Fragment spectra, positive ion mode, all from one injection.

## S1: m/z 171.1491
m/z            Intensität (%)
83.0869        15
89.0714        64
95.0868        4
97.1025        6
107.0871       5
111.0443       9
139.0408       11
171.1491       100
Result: Likely formula C9H18N2O ([M+H]+, ion C9H19N2O+). Estimated probability 0.91. RT 19 s.
Annotated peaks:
- m/z 89.0714 C3H9N2O+ (C6H10 lost)
- m/z 171.1491 C9H19N2O+ (precursor)
Structure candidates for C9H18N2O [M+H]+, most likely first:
- 3-Cyclohexyl-1,1-dimethylurea, CN(C)C(=O)NC1CCCCC1, p=0.25
- 1-Cyclohexyl-3-ethylurea, CCNC(=O)NC1CCCCC1, p=0.05
- something else, p=0.70

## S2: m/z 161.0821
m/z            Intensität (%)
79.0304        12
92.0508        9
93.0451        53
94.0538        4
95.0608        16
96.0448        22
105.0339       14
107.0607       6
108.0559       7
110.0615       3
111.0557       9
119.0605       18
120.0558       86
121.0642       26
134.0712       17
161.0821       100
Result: The ion is C8H9N4+. Estimated probability 0.97. RT 21 s.
Annotated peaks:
- m/z 93.0451 C5H5N2+ (C3H4N2 lost)
- m/z 95.0608 C5H7N2+ (C3H2N2 lost)
- m/z 107.0607 C6H7N2+ (C2H2N2 lost)
- m/z 108.0559 C5H6N3+ (C3H3N lost)
- m/z 119.0605 C7H7N2+ (CH2N2 lost)
- m/z 120.0558 C6H6N3+ (C2H3N lost)
- m/z 121.0642 C6H7N3+•
- m/z 134.0712 C7H8N3+ (HCN lost)
- m/z 161.0821 C8H9N4+ (precursor)

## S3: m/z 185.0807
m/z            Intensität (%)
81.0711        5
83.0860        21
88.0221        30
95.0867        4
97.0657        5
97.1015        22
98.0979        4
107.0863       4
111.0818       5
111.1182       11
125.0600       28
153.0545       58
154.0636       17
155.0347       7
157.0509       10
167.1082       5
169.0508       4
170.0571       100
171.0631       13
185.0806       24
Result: Likely formula C9H12O4 ([M+H]+, ion C9H13O4+). Estimated probability 0.97. RT 23 s.
Annotated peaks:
- m/z 83.0860 C6H11+
- m/z 97.0657 C6H9O+ (C3H4O3 lost)
- m/z 97.1015 C7H13+ (C2O4 lost)
- m/z 107.0863 C8H11+ (CH2O4 lost)
- m/z 125.0600 C7H9O2+ (C2H4O2 lost)
- m/z 153.0545 C8H9O3+ (CH4O lost)
- m/z 155.0347 C7H7O4+ (C2H6 lost)
- m/z 170.0571 C8H10O4+•
- m/z 185.0806 C9H13O4+ (precursor)

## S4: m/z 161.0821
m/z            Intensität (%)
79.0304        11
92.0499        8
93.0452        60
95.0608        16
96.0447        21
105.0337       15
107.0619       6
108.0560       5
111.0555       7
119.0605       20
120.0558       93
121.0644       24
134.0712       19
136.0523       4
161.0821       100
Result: The ion is C8H9N4+. Estimated probability 0.97. RT 26 s.
Annotated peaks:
- m/z 92.0499 C6H6N+ (C2H3N3 lost)
- m/z 93.0452 C5H5N2+ (C3H4N2 lost)
- m/z 95.0608 C5H7N2+ (C3H2N2 lost)
- m/z 108.0560 C5H6N3+ (C3H3N lost)
- m/z 119.0605 C7H7N2+ (CH2N2 lost)
- m/z 120.0558 C6H6N3+ (C2H3N lost)
- m/z 121.0644 C6H7N3+•
- m/z 134.0712 C7H8N3+ (HCN lost)
- m/z 161.0821 C8H9N4+ (precursor)

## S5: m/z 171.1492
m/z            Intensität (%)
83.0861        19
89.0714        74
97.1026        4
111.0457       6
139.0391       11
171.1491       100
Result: Likely formula C9H18N2O ([M+H]+, ion C9H19N2O+). Estimated probability 0.91. RT 29 s.
Annotated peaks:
- m/z 83.0861 C6H11+ (C3H8N2O lost)
- m/z 89.0714 C3H9N2O+ (C6H10 lost)
- m/z 171.1491 C9H19N2O+ (precursor)
Structure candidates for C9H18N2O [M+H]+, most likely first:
- 3-Cyclohexyl-1,1-dimethylurea, CN(C)C(=O)NC1CCCCC1, p=0.25
- 1-Cyclohexyl-3-ethylurea, CCNC(=O)NC1CCCCC1, p=0.05
- something else, p=0.70

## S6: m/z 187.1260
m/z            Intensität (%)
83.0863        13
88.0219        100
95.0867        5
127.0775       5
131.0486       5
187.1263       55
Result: Likely formula C9H18N2S ([M+H]+, ion C9H19N2S+). Estimated probability 0.91. RT 29 s.
Annotated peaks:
- m/z 83.0863 C6H11+
- m/z 88.0219 C3H6NS+ (C6H13N lost)
- m/z 187.1263 C9H19N2S+ (precursor)

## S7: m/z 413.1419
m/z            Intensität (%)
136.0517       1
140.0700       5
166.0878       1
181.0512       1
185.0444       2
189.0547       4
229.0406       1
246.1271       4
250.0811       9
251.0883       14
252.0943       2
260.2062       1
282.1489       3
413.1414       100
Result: Likely formula C17H26O10 ([M+Na]+, ion C17H26NaO10+). Estimated probability 0.97. RT 44 s.
Annotated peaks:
- m/z 185.0444 C8H9O5+
- m/z 189.0547 C11H9O3+
- m/z 250.0811 C11H15NaO5+•
- m/z 251.0883 C11H16NaO5+
- m/z 413.1414 C17H26NaO10+ (precursor)
Structure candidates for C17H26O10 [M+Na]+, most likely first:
- COc1cc(CC(O)CO)cc(OC)c1OC1OC(CO)C(O)C(O)C1O, p=0.48
- something else, p=0.52

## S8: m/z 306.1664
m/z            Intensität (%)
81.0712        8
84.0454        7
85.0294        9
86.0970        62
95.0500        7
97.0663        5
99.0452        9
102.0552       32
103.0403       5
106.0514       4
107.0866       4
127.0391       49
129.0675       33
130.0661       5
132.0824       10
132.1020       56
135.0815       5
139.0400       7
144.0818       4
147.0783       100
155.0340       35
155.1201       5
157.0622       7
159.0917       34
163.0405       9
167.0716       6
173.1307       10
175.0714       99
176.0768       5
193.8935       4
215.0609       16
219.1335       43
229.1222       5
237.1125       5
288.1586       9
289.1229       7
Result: Likely formula C12H23N3O6 ([M+H]+, ion C12H24N3O6+). Estimated probability 0.98. RT 47 s.
Annotated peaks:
- m/z 84.0454 C4H6NO+
- m/z 85.0294 C4H5O2+
- m/z 86.0970 C5H12N+
- m/z 95.0500 C6H7O+
- m/z 102.0552 C4H8NO2+
- m/z 107.0866 C8H11+
- m/z 127.0391 C6H7O3+
- m/z 130.0661 C9H8N+
- m/z 132.1020 C6H14NO2+
- m/z 139.0400 C7H7O3+
- m/z 144.0818 C10H10N+
- m/z 147.0783 C8H9N3+•
- m/z 155.0340 C7H7O4+
- m/z 159.0917 C10H11N2+
- m/z 175.0714 C6H11N2O4+
- m/z 219.1335 C9H19N2O4+ (C3H5NO2 lost)
Structure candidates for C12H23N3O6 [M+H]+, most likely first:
- Ser-Ser-Leu, CC(C)CC(NC(=O)C(CO)NC(=O)C(N)CO)C(=O)O, p=0.14
- Ser-Ser-Ile, CCC(C)C(NC(=O)C(CO)NC(=O)C(N)CO)C(=O)O, p=0.07
- something else, p=0.79

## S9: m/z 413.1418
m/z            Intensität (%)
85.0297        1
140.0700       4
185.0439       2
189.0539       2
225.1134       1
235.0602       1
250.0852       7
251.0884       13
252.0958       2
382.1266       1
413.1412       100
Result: Likely formula C17H26O10 ([M+Na]+, ion C17H26NaO10+). Estimated probability 0.98. RT 49 s.
Annotated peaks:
- m/z 185.0439 C8H9O5+
- m/z 189.0539 C11H9O3+
- m/z 251.0884 C11H16NaO5+
- m/z 413.1412 C17H26NaO10+ (precursor)
Structure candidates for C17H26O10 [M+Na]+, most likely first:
- COc1cc(CC(O)CO)cc(OC)c1OC1OC(CO)C(O)C(O)C1O, p=0.48
- something else, p=0.52

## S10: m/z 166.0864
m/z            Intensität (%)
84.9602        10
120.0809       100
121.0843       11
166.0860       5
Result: Level 3: C9H11NO2 | [M+H]+ | Phenylalanine or isomer | NC(Cc1ccccc1)C(=O)O. RT 50 s.
Annotated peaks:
- m/z 120.0809 C8H10N+ (CH2O2 lost)
- m/z 166.0860 C9H12NO2+ (precursor)

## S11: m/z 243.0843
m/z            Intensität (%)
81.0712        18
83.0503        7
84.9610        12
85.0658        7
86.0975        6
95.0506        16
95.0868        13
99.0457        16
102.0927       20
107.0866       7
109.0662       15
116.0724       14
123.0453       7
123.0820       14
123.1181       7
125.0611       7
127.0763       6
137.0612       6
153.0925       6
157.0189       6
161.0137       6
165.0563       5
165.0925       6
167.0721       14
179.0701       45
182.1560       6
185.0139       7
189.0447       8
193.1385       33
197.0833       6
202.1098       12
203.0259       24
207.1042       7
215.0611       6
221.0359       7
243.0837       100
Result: Not annotated. RT 51 s.

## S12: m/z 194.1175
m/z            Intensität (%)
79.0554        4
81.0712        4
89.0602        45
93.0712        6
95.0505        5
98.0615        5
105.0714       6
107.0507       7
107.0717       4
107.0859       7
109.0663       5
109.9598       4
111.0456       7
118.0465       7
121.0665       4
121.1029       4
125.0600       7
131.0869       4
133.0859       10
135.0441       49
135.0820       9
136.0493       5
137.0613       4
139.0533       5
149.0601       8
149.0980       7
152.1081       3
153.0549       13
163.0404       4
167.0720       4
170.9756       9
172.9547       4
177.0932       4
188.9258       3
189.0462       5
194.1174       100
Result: The ion is C11H16NO2+. Estimated probability 0.99. RT 52 s.
Annotated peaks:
- m/z 107.0859 C8H11+ (C3H5NO2 lost)
- m/z 125.0600 C7H9O2+ (C4H7N lost)
- m/z 135.0441 C8H7O2+ (C3H9N lost)
- m/z 149.0601 C9H9O2+ (C2H7N lost)
- m/z 152.1081 C9H14NO+ (C2H2O lost)
- m/z 194.1174 C11H16NO2+ (precursor)

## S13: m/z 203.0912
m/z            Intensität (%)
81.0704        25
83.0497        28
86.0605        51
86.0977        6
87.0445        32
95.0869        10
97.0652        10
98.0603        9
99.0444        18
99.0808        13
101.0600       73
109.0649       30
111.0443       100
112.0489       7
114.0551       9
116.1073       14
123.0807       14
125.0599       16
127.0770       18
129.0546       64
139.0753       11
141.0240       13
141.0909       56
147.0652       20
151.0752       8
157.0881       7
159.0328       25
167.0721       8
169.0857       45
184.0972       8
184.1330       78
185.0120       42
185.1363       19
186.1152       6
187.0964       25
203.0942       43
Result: The ion is C9H15O5+. Estimated probability 0.98. RT 53 s.
Annotated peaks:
- m/z 81.0704 C6H9+
- m/z 83.0497 C5H7O+
- m/z 87.0445 C4H7O2+
- m/z 97.0652 C6H9O+
- m/z 99.0444 C5H7O2+
- m/z 99.0808 C6H11O+
- m/z 101.0600 C5H9O2+
- m/z 109.0649 C7H9O+ (C2H6O4 lost)
- m/z 111.0443 C6H7O2+ (C3H8O3 lost)
- m/z 125.0599 C7H9O2+ (C2H6O3 lost)
- m/z 129.0546 C6H9O3+ (C3H6O2 lost)
- m/z 139.0753 C8H11O2+ (CH2O2 + H2O lost)
- m/z 141.0909 C8H13O2+ (CH2O3 lost)
- m/z 147.0652 C6H11O4+ (C3H4O lost)

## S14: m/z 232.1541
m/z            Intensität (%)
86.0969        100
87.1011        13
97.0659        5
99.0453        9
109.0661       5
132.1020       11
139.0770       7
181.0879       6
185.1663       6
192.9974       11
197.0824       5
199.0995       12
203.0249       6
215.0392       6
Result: The ion is C11H22NO4+. Class: Carboxylic acids and derivatives. Estimated probability 1.00. RT 54 s.
Annotated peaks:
- m/z 86.0969 C5H12N+
- m/z 97.0659 C6H9O+
- m/z 132.1020 C6H14NO2+

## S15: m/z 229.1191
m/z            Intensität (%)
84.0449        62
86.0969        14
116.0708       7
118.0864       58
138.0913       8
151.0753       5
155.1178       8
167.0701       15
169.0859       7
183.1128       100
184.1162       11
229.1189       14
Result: Level 3: C10H16N2O4 | [M+H]+ | Pyroglutamylvaline or isomer | CC(C)C(NC(=O)C1CCC(=O)N1)C(=O)O. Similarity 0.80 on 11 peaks. RT 56 s.
Annotated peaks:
- m/z 84.0449 C4H6NO+
- m/z 86.0969 C5H12N+
- m/z 116.0708 C5H10NO2+
- m/z 118.0864 C5H12NO2+
- m/z 138.0913 C8H12NO+ (C2H5NO3 lost)
- m/z 155.1178 C8H15N2O+ (C2H2O3 lost)
- m/z 183.1128 C9H15N2O2+ (CH2O2 lost)
- m/z 229.1189 C10H17N2O4+ (precursor)

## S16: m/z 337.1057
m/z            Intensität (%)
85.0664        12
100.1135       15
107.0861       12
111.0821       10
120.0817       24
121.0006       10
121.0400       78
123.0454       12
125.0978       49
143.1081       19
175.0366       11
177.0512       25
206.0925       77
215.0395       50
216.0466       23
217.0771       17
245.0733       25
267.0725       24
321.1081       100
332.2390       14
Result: No confident match or formula. RT 61 s.

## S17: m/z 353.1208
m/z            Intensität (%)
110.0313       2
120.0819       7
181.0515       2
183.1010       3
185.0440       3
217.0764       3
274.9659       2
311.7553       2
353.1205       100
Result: No confident match or formula. RT 62 s.

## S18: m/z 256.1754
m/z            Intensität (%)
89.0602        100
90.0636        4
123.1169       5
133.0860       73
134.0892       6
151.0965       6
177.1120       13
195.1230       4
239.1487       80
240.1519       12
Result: pentaethylene glycol, OCCOCCOCCOCCOCCO; C10H22O6, [M+NH4]+. No standard was run. Estimated probability 0.90. RT 62 s.
Annotated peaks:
- m/z 89.0602 C4H9O2+ (piece *CCOCCO)
- m/z 123.1169 C9H15+
- m/z 133.0860 C6H13O3+ (piece *CCOCCOCCO)
- m/z 151.0965 C6H15O4+ (piece *OCCOCCOCCO)
- m/z 177.1120 C8H17O4+ (piece *CCOCCOCCOCCO)
- m/z 195.1230 C8H19O5+ (piece *OCCOCCOCCOCCO)
- m/z 239.1487 C10H23O6+ (NH3 lost)
Structure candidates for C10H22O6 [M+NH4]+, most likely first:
- pentaethylene glycol, OCCOCCOCCOCCOCCO, p=0.90
- something else, p=0.10

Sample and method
Listed for the study as a whole: Homo sapiens, environmental samples
Mass spectrometer: Orbitrap (Q-Exactive)
Study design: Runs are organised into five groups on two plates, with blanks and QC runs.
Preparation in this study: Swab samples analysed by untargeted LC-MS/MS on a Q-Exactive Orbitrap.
This injection: material: swab
